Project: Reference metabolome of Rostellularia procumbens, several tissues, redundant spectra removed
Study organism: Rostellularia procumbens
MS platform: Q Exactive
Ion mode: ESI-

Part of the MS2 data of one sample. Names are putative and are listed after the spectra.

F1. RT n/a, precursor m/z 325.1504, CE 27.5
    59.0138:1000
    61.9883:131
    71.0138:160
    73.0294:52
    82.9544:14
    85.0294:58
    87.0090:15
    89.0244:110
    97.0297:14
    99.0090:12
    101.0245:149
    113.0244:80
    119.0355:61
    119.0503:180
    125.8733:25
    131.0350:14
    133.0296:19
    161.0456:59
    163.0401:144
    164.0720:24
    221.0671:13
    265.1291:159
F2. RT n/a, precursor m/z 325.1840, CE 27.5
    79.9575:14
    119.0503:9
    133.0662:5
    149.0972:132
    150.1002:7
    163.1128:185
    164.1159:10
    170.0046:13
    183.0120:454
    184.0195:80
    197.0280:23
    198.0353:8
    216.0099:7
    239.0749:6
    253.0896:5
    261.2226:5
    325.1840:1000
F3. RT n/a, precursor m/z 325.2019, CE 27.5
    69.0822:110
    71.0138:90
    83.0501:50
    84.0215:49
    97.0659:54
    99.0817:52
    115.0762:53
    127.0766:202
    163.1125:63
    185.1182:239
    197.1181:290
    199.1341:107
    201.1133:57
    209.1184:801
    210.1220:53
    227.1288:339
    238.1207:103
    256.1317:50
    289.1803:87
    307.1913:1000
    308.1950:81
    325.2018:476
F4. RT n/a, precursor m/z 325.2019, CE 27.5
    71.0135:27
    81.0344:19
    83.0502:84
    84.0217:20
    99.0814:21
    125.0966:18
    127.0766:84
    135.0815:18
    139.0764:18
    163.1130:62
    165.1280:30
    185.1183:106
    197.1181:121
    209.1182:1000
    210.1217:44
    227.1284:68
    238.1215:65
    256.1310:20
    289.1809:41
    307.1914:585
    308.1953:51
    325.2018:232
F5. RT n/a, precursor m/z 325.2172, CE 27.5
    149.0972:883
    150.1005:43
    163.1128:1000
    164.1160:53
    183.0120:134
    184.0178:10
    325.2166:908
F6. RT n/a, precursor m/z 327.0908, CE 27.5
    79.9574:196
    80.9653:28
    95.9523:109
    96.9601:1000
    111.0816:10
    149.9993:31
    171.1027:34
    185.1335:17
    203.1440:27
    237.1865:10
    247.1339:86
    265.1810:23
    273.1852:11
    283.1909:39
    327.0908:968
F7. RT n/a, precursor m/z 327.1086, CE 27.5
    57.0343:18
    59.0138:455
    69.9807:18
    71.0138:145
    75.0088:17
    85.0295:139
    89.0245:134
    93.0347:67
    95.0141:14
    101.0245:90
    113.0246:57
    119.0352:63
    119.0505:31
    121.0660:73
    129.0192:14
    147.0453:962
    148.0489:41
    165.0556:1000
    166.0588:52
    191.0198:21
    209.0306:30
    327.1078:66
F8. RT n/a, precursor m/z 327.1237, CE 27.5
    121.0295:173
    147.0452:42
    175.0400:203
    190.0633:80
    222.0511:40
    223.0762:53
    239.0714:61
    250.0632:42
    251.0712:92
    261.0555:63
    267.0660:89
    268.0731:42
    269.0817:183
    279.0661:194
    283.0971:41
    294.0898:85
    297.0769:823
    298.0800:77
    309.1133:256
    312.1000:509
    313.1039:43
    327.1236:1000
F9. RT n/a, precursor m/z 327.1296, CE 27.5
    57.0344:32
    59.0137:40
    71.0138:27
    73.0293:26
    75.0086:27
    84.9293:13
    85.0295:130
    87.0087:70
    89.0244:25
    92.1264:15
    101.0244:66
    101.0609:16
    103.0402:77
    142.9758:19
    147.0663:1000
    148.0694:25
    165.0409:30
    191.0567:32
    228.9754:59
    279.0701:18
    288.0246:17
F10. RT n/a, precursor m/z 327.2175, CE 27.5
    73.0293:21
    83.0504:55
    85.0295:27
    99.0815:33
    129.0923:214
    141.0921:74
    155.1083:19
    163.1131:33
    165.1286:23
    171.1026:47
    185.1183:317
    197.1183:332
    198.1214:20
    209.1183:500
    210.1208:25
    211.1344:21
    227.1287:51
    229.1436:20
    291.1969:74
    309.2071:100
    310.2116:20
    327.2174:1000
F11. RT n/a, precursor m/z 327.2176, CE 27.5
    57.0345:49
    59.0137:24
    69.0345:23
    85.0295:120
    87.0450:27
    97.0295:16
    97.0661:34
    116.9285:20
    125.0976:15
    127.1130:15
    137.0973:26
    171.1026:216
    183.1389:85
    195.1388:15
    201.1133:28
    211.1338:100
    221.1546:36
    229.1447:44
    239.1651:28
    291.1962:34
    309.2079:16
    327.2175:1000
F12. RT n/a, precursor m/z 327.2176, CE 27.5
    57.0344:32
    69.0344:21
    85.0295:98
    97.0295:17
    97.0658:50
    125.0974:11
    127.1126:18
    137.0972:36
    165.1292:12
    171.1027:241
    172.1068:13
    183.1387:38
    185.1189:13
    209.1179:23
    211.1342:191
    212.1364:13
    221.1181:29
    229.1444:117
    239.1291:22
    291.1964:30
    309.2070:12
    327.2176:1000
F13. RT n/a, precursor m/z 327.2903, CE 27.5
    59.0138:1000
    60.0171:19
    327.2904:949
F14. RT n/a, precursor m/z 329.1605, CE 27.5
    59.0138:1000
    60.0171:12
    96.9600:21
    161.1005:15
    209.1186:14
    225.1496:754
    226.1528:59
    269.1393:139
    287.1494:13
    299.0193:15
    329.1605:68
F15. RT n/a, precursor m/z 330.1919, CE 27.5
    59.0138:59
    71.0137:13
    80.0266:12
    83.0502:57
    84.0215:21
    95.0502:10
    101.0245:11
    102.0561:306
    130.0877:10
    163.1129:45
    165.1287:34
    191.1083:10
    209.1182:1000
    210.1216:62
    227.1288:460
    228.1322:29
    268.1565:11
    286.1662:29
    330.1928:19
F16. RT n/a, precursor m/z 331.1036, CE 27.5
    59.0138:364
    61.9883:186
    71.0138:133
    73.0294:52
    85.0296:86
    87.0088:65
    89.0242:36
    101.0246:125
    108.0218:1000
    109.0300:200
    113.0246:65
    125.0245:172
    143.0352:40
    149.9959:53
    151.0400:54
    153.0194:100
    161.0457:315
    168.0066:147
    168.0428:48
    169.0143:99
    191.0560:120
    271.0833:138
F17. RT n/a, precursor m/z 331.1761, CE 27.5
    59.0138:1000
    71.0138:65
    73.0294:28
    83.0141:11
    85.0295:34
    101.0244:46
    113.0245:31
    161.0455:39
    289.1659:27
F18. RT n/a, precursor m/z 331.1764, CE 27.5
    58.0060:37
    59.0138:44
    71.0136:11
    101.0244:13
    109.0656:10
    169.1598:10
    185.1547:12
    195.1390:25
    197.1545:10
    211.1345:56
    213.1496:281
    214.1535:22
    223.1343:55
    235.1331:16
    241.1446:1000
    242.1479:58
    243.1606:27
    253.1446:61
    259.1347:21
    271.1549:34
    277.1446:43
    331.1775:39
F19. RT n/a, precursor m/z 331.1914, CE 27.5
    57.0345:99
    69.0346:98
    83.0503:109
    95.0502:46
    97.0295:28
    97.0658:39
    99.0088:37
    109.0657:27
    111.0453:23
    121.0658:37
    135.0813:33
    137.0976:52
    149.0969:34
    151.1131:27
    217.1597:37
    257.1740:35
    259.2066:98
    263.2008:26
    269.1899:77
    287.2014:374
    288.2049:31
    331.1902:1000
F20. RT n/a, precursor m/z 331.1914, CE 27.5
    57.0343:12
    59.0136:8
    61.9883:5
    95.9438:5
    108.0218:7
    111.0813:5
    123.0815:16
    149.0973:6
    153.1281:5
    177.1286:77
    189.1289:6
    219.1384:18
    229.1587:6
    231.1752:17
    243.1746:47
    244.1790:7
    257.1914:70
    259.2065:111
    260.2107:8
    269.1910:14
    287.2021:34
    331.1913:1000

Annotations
F1 (325.1504): Ion formula C13H25O9-; adduct and structure open.
Peak formulas, by exact mass: 59.0138: C2H3O2-; 71.0138: C3H3O2-; 73.0294: C3H5O2-; 85.0294: C4H5O2-; 89.0244: C3H5O3-; 101.0245: C4H5O3-; 113.0244: C5H5O3-; 119.0355: C4H7O4-; 119.0503: C8H7O-; 161.0456: C6H9O5-; 163.0401: C9H7O3-; 265.1291: C11H21O7- loss of C2H4O2
F2 (325.1840): Likely formula C18H30O3S ([M-H]-, ion C18H29O3S-). (p = 0.94).
Chance of each structure for C18H30O3S [M-H]-: 4-dodecan-6-ylbenzenesulfonic acid, CCCCCCC(CCCCC)c1ccc(S(=O)(=O)O)cc1: 24%; 4-dodecan-3-ylbenzenesulfonic acid, CCCCCCCCCC(CC)c1ccc(S(=O)(=O)O)cc1: 13%; 4-dodecan-5-ylbenzenesulfonic acid, CCCCCCCC(CCCC)c1ccc(S(=O)(=O)O)cc1: 11%; Dodecylbenzenesulfonic acid, CCCCCCCCCCCCc1ccc(S(=O)(=O)O)cc1: 5%; 4-dodecan-4-ylbenzenesulfonic acid, CCCCCCCCC(CCC)c1ccc(S(=O)(=O)O)cc1: 4%; something else: 43%
Peak formulas, by exact mass: 149.0972: C10H13O-; 163.1128: C11H15O-; 183.0120: C8H7O3S-; 184.0195: C8H8O3S-•; 197.0280: C9H9O3S-; 325.1840: C18H29O3S- precursor
F3 (325.2019): Likely formula C18H30O5 ([M-H]-, ion C18H29O5-).
Peak formulas, by exact mass: 71.0138: C3H3O2-; 83.0501: C5H7O-; 97.0659: C6H9O-; 99.0817: C6H11O-; 115.0762: C6H11O2-; 127.0766: C7H11O2-; 163.1125: C11H15O-; 185.1182: C10H17O3-; 197.1181: C11H17O3-; 199.1341: C11H19O3-; 201.1133: C10H17O4-; 209.1184: C12H17O3-; 227.1288: C12H19O4- loss of C6H10O; 238.1207: C13H18O4-•; 289.1803: C18H25O3- loss of 2 H2O; 307.1913: C18H27O4- loss of H2O; 325.2018: C18H29O5- precursor
F4 (325.2019): Likely formula C18H30O5 ([M-H]-, ion C18H29O5-). (p = 0.99).
Peak formulas, by exact mass: 83.0502: C5H7O-; 127.0766: C7H11O2-; 163.1130: C11H15O-; 185.1183: C10H17O3-; 197.1181: C11H17O3-; 209.1182: C12H17O3-; 227.1284: C12H19O4- loss of C6H10O; 289.1809: C18H25O3- loss of 2 H2O; 307.1914: C18H27O4- loss of H2O; 325.2018: C18H29O5- precursor
F5 (325.2172): Likely formula C22H30O2 ([M-H]-, ion C22H29O2-). (p = 1.00).
Chance of each structure for C22H30O2 [M-H]-: Cc1cc(Cc2cc(C)cc(C(C)(C)C)c2O)c(O)c(C(C)C)c1: 19%; Cc1cc(Cc2cccc(C(C)(C)C)c2O)c(O)c(C(C)(C)C)c1: 5%; Cc1cc(Cc2cc(C(C)(C)C)ccc2O)c(O)c(C(C)(C)C)c1: 4%; Cc1cc(O)c(C(C)C)cc1Cc1cc(C(C)(C)C)c(O)cc1C: 3%; Cc1cc(C(C)(C)C)cc(Cc2cc(C(C)(C)C)ccc2O)c1O (in silico): 3%; something else: 66%
Peak formulas, by exact mass: 149.0972: C10H13O-; 163.1128: C11H15O-; 325.2166: C22H29O2- precursor
F6 (327.0908): Likely formula C15H20O6S ([M-H]-, ion C15H19O6S-).
Peak formulas, by exact mass: 96.9601: HO4S-; 247.1339: C15H19O3- loss of SO3; 327.0908: C15H19O6S- precursor
F7 (327.1086): Likely formula C15H20O8 ([M-H]-, ion C15H19O8-). (p = 0.97).
Chance of each structure for C15H20O8 [M-H]-: O=C(O)C(Cc1ccccc1)OC1OC(CO)C(O)C(O)C1O (in silico): 22%; something else: 78%
Peak formulas, by exact mass: 59.0138: C2H3O2-; 71.0138: C3H3O2-; 85.0295: C4H5O2-; 89.0245: C3H5O3-; 93.0347: C6H5O-; 101.0245: C4H5O3-; 113.0246: C5H5O3-; 119.0352: C4H7O4-; 121.0660: C8H9O-; 147.0453: C9H7O2-; 165.0556: C9H9O3-; 327.1078: C15H19O8- precursor
F8 (327.1237): Likely formula C19H20O5 ([M-H]-, ion C19H19O5-). (p = 1.00).
Peak formulas, by exact mass: 121.0295: C7H5O2-; 147.0452: C9H7O2-; 175.0400: C10H7O3-; 223.0762: C15H11O2-; 239.0714: C15H11O3- loss of C4H8O2; 251.0712: C16H11O3- loss of C3H8O2; 261.0555: C17H9O3- loss of C2H10O2; 267.0660: C16H11O4- loss of C3H8O; 269.0817: C16H13O4- loss of C3H6O; 279.0661: C17H11O4- loss of C2H8O; 283.0971: C17H15O4- loss of C2H4O; 294.0898: C18H14O4-•; 297.0769: C17H13O5- loss of C2H6; 309.1133: C19H17O4- loss of H2O; 312.1000: C18H16O5-•; 327.1236: C19H19O5- precursor
F9 (327.1296): Ion formula probably C12H23O10-.
Peak formulas, by exact mass: 59.0137: C2H3O2-; 85.0295: C4H5O2-; 87.0087: C3H3O3-; 101.0244: C4H5O3-; 103.0402: C4H7O3-; 147.0663: C6H11O4-
F10 (327.2175): Ion formula C18H31O5-; adduct and structure open. Likely class: Fatty Acyls. (p = 1.00).
Peak formulas, by exact mass: 73.0293: C3H5O2-; 83.0504: C5H7O-; 85.0295: C4H5O2-; 99.0815: C6H11O-; 129.0923: C7H13O2-; 141.0921: C8H13O2-; 163.1131: C11H15O-; 165.1286: C11H17O-; 171.1026: C9H15O3-; 185.1183: C10H17O3-; 197.1183: C11H17O3-; 209.1183: C12H17O3-; 211.1344: C12H19O3-; 227.1287: C12H19O4-; 291.1969: C18H27O3- loss of 2 H2O; 309.2071: C18H29O4- loss of H2O; 327.2174: C18H31O5- precursor
F11 (327.2176): [M-H]- of C18H32O5. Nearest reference: FA 18:2;O3; the fit is partial. (fatty acid).
Peak formulas, by exact mass: 57.0345: C3H5O-; 85.0295: C4H5O2-; 97.0295: C5H5O2-; 97.0661: C6H9O-; 127.1130: C8H15O-; 171.1026: C9H15O3-; 183.1389: C11H19O2-; 211.1338: C12H19O3-; 229.1447: C12H21O4- loss of C6H10O; 291.1962: C18H27O3- loss of 2 H2O; 309.2079: C18H29O4- loss of H2O; 327.2175: C18H31O5- precursor
F12 (327.2176): Lipid FA 18:2;O3 (C18H32O5, [M-H]-), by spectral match. Compound class: fatty acid.
Peak formulas, by exact mass: 85.0295: C4H5O2-; 97.0658: C6H9O-; 125.0974: C8H13O-; 127.1126: C8H15O-; 137.0972: C9H13O-; 165.1292: C11H17O-; 171.1027: C9H15O3-; 183.1387: C11H19O2-; 185.1189: C10H17O3-; 209.1179: C12H17O3-; 211.1342: C12H19O3-; 229.1444: C12H21O4- loss of C6H10O; 239.1291: C13H19O4- loss of C5H12O; 291.1964: C18H27O3- loss of 2 H2O; 327.2176: C18H31O5- precursor
F13 (327.2903): Ion formula C20H39O3-; adduct and structure open. (p = 1.00).
Peak formulas, by exact mass: 59.0138: C2H3O2-; 327.2904: C20H39O3- precursor
F14 (329.1605): Ion formula C16H25O7-; adduct and structure open. (p = 1.00).
Peak formulas, by exact mass: 59.0138: C2H3O2-; 225.1496: C13H21O3-; 269.1393: C14H21O5- loss of C2H4O2; 329.1605: C16H25O7- precursor
F15 (330.1919): Ion formula probably C16H28NO6-.
Peak formulas, by exact mass: 59.0138: C2H3O2-; 83.0502: C5H7O-; 102.0561: C4H8NO2-; 163.1129: C11H15O-; 209.1182: C12H17O3-; 227.1288: C12H19O4-; 330.1928: C16H28NO6- precursor
F16 (331.1036): [M+CH3COO]- of C12H16O7. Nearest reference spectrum Arbutin, OCC1OC(Oc2ccc(O)cc2)C(O)C(O)C1O; the fit is partial, so an isomer is as likely. Class: Organic oxygen compounds > Organooxygen compounds.
Peak formulas, by exact mass: 59.0138: C2H3O2-; 71.0138: C3H3O2-; 73.0294: C3H5O2-; 85.0296: C4H5O2-; 101.0246: C4H5O3-; 108.0218: C6H4O2-•; 109.0300: C6H5O2-; 113.0246: C5H5O3-; 151.0400: C8H7O3-; 161.0457: C6H9O5-
F17 (331.1761): Likely formula C16H28O7 ([M-H]-, ion C16H27O7-). (p = 0.97).
Peak formulas, by exact mass: 59.0138: C2H3O2-; 71.0138: C3H3O2-; 101.0244: C4H5O3-
F18 (331.1764): Likely formula C16H28O7 ([M-H]-, ion C16H27O7-).
Peak formulas, by exact mass: 59.0138: C2H3O2-; 211.1345: C12H19O3-; 213.1496: C12H21O3-; 223.1343: C13H19O3-; 241.1446: C13H21O4- loss of C3H6O3; 253.1446: C14H21O4- loss of C2H6O3; 277.1446: C16H21O4- loss of 3 H2O; 331.1775: C16H27O7- precursor
F19 (331.1914): Ion formula C20H27O4-; adduct and structure open. (p = 1.00).
Peak formulas, by exact mass: 57.0345: C3H5O-; 69.0346: C4H5O-; 83.0503: C5H7O-; 95.0502: C6H7O-; 97.0295: C5H5O2-; 97.0658: C6H9O-; 99.0088: C4H3O3-; 109.0657: C7H9O-; 111.0453: C6H7O2-; 121.0658: C8H9O-; 135.0813: C9H11O-; 137.0976: C9H13O-; 149.0969: C10H13O-; 151.1131: C10H15O-; 217.1597: C15H21O-; 259.2066: C18H27O- loss of C2O3; 287.2014: C19H27O2- loss of CO2; 331.1902: C20H27O4- precursor
F20 (331.1914): Ion formula C20H27O4-; adduct and structure open.
Peak formulas, by exact mass: 57.0343: C3H5O-; 59.0136: C2H3O2-; 111.0813: C7H11O-; 123.0815: C8H11O-; 149.0973: C10H13O-; 153.1281: C10H17O-; 177.1286: C12H17O-; 189.1289: C13H17O-; 219.1384: C14H19O2-; 231.1752: C16H23O-; 257.1914: C18H25O- loss of C2H2O3; 259.2065: C18H27O- loss of C2O3; 269.1910: C19H25O- loss of CH2O3; 287.2021: C19H27O2- loss of CO2; 331.1913: C20H27O4- precursor
